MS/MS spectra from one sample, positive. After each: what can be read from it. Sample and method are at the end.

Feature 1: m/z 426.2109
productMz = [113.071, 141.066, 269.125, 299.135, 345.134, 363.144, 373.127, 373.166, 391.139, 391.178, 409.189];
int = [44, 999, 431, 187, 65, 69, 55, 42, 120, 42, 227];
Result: No confident match or formula. Elutes at 4.9 min.

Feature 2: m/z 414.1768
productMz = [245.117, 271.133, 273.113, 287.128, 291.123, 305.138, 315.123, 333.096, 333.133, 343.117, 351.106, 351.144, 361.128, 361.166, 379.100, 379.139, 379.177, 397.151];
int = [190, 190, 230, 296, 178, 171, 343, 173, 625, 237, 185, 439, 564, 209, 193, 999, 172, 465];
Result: C19H28NO9+; most likely C19H24O9 as [M+NH4]+. No structure assigned. Elutes at 4.1 min.
Peak assignments: 245.117: C15H17O3+ | 271.133: C17H19O3+ | 273.113: C16H17O4+ | 287.128: C17H19O4+ | 291.123: C16H19O5+ | 305.138: C17H21O5+ | 315.123: C18H19O5+ (loss of CH9NO4) | 333.096: C17H17O7+ (loss of C2H11NO2) | 333.133: C18H21O6+ (loss of CH7NO3) | 343.117: C19H19O6+ (loss of H9NO3) | 351.106: C17H19O8+ (loss of C2H9NO) | 351.144: C18H23O7+ (loss of CH5NO2) | 361.128: C19H21O7+ (loss of 2 H2O + NH3) | 379.139: C19H23O8+ (loss of H2O + NH3)

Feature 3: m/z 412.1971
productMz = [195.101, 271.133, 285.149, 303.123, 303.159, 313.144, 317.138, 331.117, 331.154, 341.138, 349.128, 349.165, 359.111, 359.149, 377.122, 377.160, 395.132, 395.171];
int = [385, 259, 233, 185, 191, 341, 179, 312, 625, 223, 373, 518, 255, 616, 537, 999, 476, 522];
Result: C20H30NO8+; most likely C20H26O8 as [M+NH4]+. No structure assigned. Elutes at 5.1 min.
Peak assignments: 195.101: C11H15O3+ | 271.133: C17H19O3+ | 285.149: C18H21O3+ | 303.123: C17H19O5+ | 303.159: C18H23O4+ | 313.144: C19H21O4+ (loss of CH9NO4) | 317.138: C18H21O5+ (loss of C2H9NO3) | 331.117: C18H19O6+ (loss of C2H11NO2) | 331.154: C19H23O5+ (loss of CH7NO3) | 341.138: C20H21O5+ (loss of H9NO3) | 349.128: C18H21O7+ (loss of C2H9NO) | 349.165: C19H25O6+ (loss of CH5NO2) | 359.149: C20H23O6+ (loss of 2 H2O + NH3) | 377.160: C20H25O7+ (loss of H2O + NH3) | 395.171: C20H27O8+ (loss of NH3)

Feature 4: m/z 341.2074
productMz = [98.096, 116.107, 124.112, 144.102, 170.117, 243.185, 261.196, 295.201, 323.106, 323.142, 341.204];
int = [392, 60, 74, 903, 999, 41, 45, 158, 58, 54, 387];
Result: Perindoprilat, CCCC(NC(C)C(=O)N1C(C(=O)O)CC2CCCCC21)C(=O)O or a close isomer (C17H28N2O5, [M+H]+). Likely class: Carboxylic acids and derivatives. Elutes at 4.4 min.
Peak assignments: 98.096: C6H12N+ | 116.107: C6H14NO+ | 124.112: C8H14N+ | 144.102: C7H14NO2+ | 170.117: C9H16NO2+ | 243.185: C16H23N2+ (loss of CH6O5) | 261.196: C16H25N2O+ (loss of CH4O4) | 295.201: C16H27N2O3+ (loss of CH2O2) | 341.204: C17H29N2O5+ precursor
Structure candidates for C17H28N2O5 [M+H]+, most likely first: Perindoprilat, CCCC(NC(C)C(=O)N1C(C(=O)O)CC2CCCCC21)C(=O)O 0.95 | something else 0.05

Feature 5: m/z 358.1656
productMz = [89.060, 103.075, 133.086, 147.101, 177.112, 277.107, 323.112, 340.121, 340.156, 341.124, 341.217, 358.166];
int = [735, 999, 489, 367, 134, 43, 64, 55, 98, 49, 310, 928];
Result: Level 4: C20H24NO5+. Elutes at 4.0 min.
Peak assignments: 103.075: C5H11O2+ | 147.101: C7H15O3+ | 277.107: C15H17O5+ (loss of C5H7N) | 358.166: C20H24NO5+ precursor

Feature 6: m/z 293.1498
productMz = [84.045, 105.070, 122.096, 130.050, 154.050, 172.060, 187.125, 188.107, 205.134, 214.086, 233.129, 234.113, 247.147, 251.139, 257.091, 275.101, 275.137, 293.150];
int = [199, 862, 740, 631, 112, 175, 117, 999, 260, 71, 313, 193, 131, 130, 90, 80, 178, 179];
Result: The ion is C15H21N2O4+. Likely class: Carboxylic acids and derivatives. Elutes at 4.8 min.
Peak assignments: 84.045: C4H6NO+ | 105.070: C8H9+ | 122.096: C8H12N+ | 130.050: C5H8NO3+ | 154.050: C7H8NO3+ | 172.060: C7H10NO4+ | 188.107: C12H14NO+ | 205.134: C12H17N2O+ (loss of C3H4O3) | 214.086: C13H12NO2+ (loss of C2H9NO2) | 234.113: C13H16NO3+ (loss of C2H5NO) | 251.139: C13H19N2O3+ (loss of C2H2O) | 293.150: C15H21N2O4+ precursor

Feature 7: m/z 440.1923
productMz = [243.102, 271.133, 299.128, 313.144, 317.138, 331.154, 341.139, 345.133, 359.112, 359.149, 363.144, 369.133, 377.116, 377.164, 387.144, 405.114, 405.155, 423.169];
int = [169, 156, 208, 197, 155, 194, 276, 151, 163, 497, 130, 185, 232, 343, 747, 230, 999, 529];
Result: C21H30NO9+; most likely C21H26O9 as [M+NH4]+. No structure assigned. Elutes at 4.7 min.
Peak assignments: 243.102: C15H15O3+ | 271.133: C17H19O3+ | 299.128: C18H19O4+ | 313.144: C19H21O4+ | 317.138: C18H21O5+ | 331.154: C19H23O5+ | 341.139: C20H21O5+ (loss of CH9NO4) | 345.133: C19H21O6+ (loss of C2H9NO3) | 359.112: C19H19O7+ (loss of C2H11NO2) | 359.149: C20H23O6+ (loss of CH7NO3) | 363.144: C19H23O7+ (loss of C2H7NO2) | 369.133: C21H21O6+ (loss of H9NO3) | 387.144: C21H23O7+ (loss of 2 H2O + NH3) | 405.155: C21H25O8+ (loss of H2O + NH3)

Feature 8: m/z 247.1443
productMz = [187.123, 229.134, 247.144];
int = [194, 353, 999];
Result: The ion is C14H19N2O2+. Likely class: Benzimidazoles. Elutes at 4.6 min.
Peak assignments: 187.123: C12H15N2+ (loss of C2H4O2) | 229.134: C14H17N2O+ (loss of H2O) | 247.144: C14H19N2O2+ precursor

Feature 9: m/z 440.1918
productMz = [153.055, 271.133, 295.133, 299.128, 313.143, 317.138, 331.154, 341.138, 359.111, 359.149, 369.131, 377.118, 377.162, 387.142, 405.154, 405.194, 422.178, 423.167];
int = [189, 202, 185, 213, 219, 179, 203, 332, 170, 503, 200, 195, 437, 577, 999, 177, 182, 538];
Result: C21H30NO9+; most likely C21H26O9 as [M+NH4]+. No structure assigned. Elutes at 5.0 min.
Peak assignments: 153.055: C8H9O3+ | 271.133: C17H19O3+ | 295.133: C19H19O3+ | 299.128: C18H19O4+ | 313.143: C19H21O4+ | 317.138: C18H21O5+ | 331.154: C19H23O5+ | 341.138: C20H21O5+ (loss of CH9NO4) | 359.149: C20H23O6+ (loss of CH7NO3) | 405.154: C21H25O8+ (loss of H2O + NH3)

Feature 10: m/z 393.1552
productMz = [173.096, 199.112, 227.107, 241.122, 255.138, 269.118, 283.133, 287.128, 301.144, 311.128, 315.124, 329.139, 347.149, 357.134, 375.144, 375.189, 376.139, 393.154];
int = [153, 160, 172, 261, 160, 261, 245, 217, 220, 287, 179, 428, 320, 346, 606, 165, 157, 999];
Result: The ion is C20H25O8+. Elutes at 4.7 min.
Peak assignments: 173.096: C12H13O+ | 199.112: C14H15O+ | 227.107: C15H15O2+ | 241.122: C16H17O2+ | 255.138: C17H19O2+ | 269.118: C17H17O3+ | 283.133: C18H19O3+ | 287.128: C17H19O4+ | 301.144: C18H21O4+ (loss of C2H4O4) | 311.128: C19H19O4+ (loss of CH6O4) | 329.139: C19H21O5+ (loss of CH2O2 + H2O) | 347.149: C19H23O6+ (loss of CH2O2) | 357.134: C20H21O6+ (loss of 2 H2O) | 375.144: C20H23O7+ (loss of H2O) | 393.154: C20H25O8+ precursor

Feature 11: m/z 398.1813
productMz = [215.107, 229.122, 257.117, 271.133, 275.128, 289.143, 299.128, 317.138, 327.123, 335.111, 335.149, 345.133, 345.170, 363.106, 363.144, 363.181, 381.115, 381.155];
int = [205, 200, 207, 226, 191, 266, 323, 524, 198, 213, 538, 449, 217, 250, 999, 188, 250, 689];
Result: The ion is C19H28NO8+. Elutes at 4.5 min.
Peak assignments: 215.107: C14H15O2+ | 229.122: C15H17O2+ | 257.117: C16H17O3+ | 271.133: C17H19O3+ | 275.128: C16H19O4+ | 289.143: C17H21O4+ | 299.128: C18H19O4+ (loss of CH9NO4) | 317.138: C18H21O5+ (loss of CH7NO3) | 327.123: C19H19O5+ (loss of H9NO3) | 335.111: C17H19O7+ (loss of C2H9NO) | 335.149: C18H23O6+ (loss of CH5NO2) | 345.133: C19H21O6+ (loss of 2 H2O + NH3) | 363.144: C19H23O7+ (loss of H2O + NH3) | 381.155: C19H25O8+ (loss of NH3)

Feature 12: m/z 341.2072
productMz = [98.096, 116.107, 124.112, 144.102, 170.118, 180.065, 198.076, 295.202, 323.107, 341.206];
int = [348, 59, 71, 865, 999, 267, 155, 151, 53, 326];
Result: Perindoprilat, CCCC(NC(C)C(=O)N1C(C(=O)O)CC2CCCCC21)C(=O)O or a close isomer (C17H28N2O5, [M+H]+). Likely class: Carboxylic acids and derivatives. Elutes at 4.1 min.
Peak assignments: 98.096: C6H12N+ | 116.107: C6H14NO+ | 124.112: C8H14N+ | 144.102: C7H14NO2+ | 170.118: C9H16NO2+ | 180.065: C9H10NO3+ | 198.076: C9H12NO4+ | 295.202: C16H27N2O3+ (loss of CH2O2) | 341.206: C17H29N2O5+ precursor
Structure candidates for C17H28N2O5 [M+H]+, most likely first: Perindoprilat, CCCC(NC(C)C(=O)N1C(C(=O)O)CC2CCCCC21)C(=O)O 0.94 | something else 0.06

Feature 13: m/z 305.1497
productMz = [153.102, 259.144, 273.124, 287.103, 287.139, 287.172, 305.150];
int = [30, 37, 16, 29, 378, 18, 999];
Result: The ion is C16H21N2O4+. Elutes at 4.2 min.
Peak assignments: 153.102: C8H13N2O+ | 259.144: C15H19N2O2+ (loss of CH2O2) | 287.139: C16H19N2O3+ (loss of H2O) | 305.150: C16H21N2O4+ precursor
Structure candidates for C16H20N2O4 [M+H]+, most likely first: CC1CC2OC(=O)C3(CCN=N3)C2C(O)C2(C)C(=O)C=CC12 0.08 | CCC1C(=O)NC(C=C2NC(=O)C(CCC(=O)O)=C2C)=C1C 0.05 | CCC1=C(C=C2NC(=O)C(CCC(=O)O)=C2C)NC(=O)C1C 0.04 | something else 0.83

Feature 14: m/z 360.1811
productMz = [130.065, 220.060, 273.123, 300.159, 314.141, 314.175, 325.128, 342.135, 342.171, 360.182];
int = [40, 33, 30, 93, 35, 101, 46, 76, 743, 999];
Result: The ion is C20H26NO5+. Elutes at 4.1 min.
Peak assignments: 130.065: C9H8N+ | 220.060: C11H10NO4+ | 300.159: C18H22NO3+ (loss of C2H4O2) | 314.175: C19H24NO3+ (loss of CH2O2) | 342.171: C20H24NO4+ (loss of H2O) | 360.182: C20H26NO5+ precursor

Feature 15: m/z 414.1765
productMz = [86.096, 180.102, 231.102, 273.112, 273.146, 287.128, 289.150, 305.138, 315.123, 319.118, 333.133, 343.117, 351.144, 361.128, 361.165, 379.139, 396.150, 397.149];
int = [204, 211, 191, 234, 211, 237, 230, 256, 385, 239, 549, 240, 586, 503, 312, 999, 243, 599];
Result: The ion is C19H28NO9+. Elutes at 4.4 min.
Peak assignments: 180.102: C10H14NO2+ | 231.102: C14H15O3+ | 273.112: C16H17O4+ | 287.128: C17H19O4+ | 305.138: C17H21O5+ | 315.123: C18H19O5+ (loss of CH9NO4) | 319.118: C17H19O6+ (loss of C2H9NO3) | 333.133: C18H21O6+ (loss of CH7NO3) | 343.117: C19H19O6+ (loss of H9NO3) | 351.144: C18H23O7+ (loss of CH5NO2) | 361.128: C19H21O7+ (loss of 2 H2O + NH3) | 379.139: C19H23O8+ (loss of H2O + NH3) | 397.149: C19H25O9+ (loss of NH3)

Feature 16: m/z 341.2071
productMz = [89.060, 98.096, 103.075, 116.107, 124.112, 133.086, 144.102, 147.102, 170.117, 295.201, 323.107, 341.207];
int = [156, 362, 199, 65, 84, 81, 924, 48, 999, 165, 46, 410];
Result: Perindoprilat, CCCC(NC(C)C(=O)N1C(C(=O)O)CC2CCCCC21)C(=O)O or a close isomer (C17H28N2O5, [M+H]+). Likely class: Carboxylic acids and derivatives. Elutes at 4.0 min.
Peak assignments: 98.096: C6H12N+ | 103.075: C5H11O2+ | 116.107: C6H14NO+ | 124.112: C8H14N+ | 144.102: C7H14NO2+ | 147.102: C7H15O3+ | 170.117: C9H16NO2+ | 295.201: C16H27N2O3+ (loss of CH2O2) | 341.207: C17H29N2O5+ precursor
Structure candidates for C17H28N2O5 [M+H]+, most likely first: Perindoprilat, CCCC(NC(C)C(=O)N1C(C(=O)O)CC2CCCCC21)C(=O)O 0.95 | something else 0.05

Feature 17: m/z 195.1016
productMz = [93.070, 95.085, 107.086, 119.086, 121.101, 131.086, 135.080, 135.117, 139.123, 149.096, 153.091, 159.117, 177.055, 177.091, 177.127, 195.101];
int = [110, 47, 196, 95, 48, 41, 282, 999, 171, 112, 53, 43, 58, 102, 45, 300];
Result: The ion is C11H15O3+. Elutes at 5.0 min.
Peak assignments: 93.070: C7H9+ | 95.085: C7H11+ | 107.086: C8H11+ (loss of C3H4O3) | 119.086: C9H11+ (loss of C2H4O3) | 131.086: C10H11+ (loss of CH2O2 + H2O) | 135.080: C9H11O+ (loss of C2H4O2) | 149.096: C10H13O+ (loss of CH2O2) | 153.091: C9H13O2+ (loss of C2H2O) | 177.091: C11H13O2+ (loss of H2O) | 195.101: C11H15O3+ precursor

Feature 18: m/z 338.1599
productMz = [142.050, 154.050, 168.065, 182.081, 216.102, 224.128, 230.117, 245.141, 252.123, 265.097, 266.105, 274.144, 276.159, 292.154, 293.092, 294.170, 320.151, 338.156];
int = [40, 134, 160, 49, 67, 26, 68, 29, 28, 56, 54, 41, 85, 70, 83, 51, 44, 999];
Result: Unknown. Elutes at 4.1 min.

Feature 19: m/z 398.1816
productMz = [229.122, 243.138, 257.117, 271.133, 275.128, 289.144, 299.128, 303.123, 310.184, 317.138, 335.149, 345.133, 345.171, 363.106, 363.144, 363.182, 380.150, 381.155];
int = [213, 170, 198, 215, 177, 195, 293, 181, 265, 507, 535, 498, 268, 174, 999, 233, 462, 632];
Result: C19H28NO8+; most likely C19H24O8 as [M+NH4]+. No structure assigned. Elutes at 4.8 min.
Peak assignments: 229.122: C15H17O2+ | 243.138: C16H19O2+ | 257.117: C16H17O3+ | 271.133: C17H19O3+ | 275.128: C16H19O4+ | 289.144: C17H21O4+ | 299.128: C18H19O4+ (loss of CH9NO4) | 303.123: C17H19O5+ (loss of C2H9NO3) | 317.138: C18H21O5+ (loss of CH7NO3) | 335.149: C18H23O6+ (loss of CH5NO2) | 345.133: C19H21O6+ (loss of 2 H2O + NH3) | 363.144: C19H23O7+ (loss of H2O + NH3) | 381.155: C19H25O8+ (loss of NH3)

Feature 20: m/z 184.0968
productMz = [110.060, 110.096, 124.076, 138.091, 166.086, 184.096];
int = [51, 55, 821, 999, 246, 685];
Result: C9H14NO3+; most likely C9H13NO3 as [M+H]+. No structure assigned. Elutes at 4.1 min.
Peak assignments: 110.060: C6H8NO+ (loss of C3H6O2) | 110.096: C7H12N+ (loss of C2H2O3) | 124.076: C7H10NO+ (loss of C2H4O2) | 138.091: C8H12NO+ (loss of CH2O2) | 166.086: C9H12NO2+ (loss of H2O) | 184.096: C9H14NO3+ precursor
Structure candidates for C9H13NO3 [M+H]+, most likely first: CC1(C)OC(=O)C2C(=O)NCCC21 0.07 | O=C(O)CC12CCCN1C(=O)CC2 (in silico) 0.04 | something else 0.89

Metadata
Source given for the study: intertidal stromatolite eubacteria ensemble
MS platform: Q Exactive
This injection: method: C18 reverse phase, positive ESI, Q Exactive; material: pool water (dissolved organic matter); setting: stromatolite barrage pool; site: S5
Title: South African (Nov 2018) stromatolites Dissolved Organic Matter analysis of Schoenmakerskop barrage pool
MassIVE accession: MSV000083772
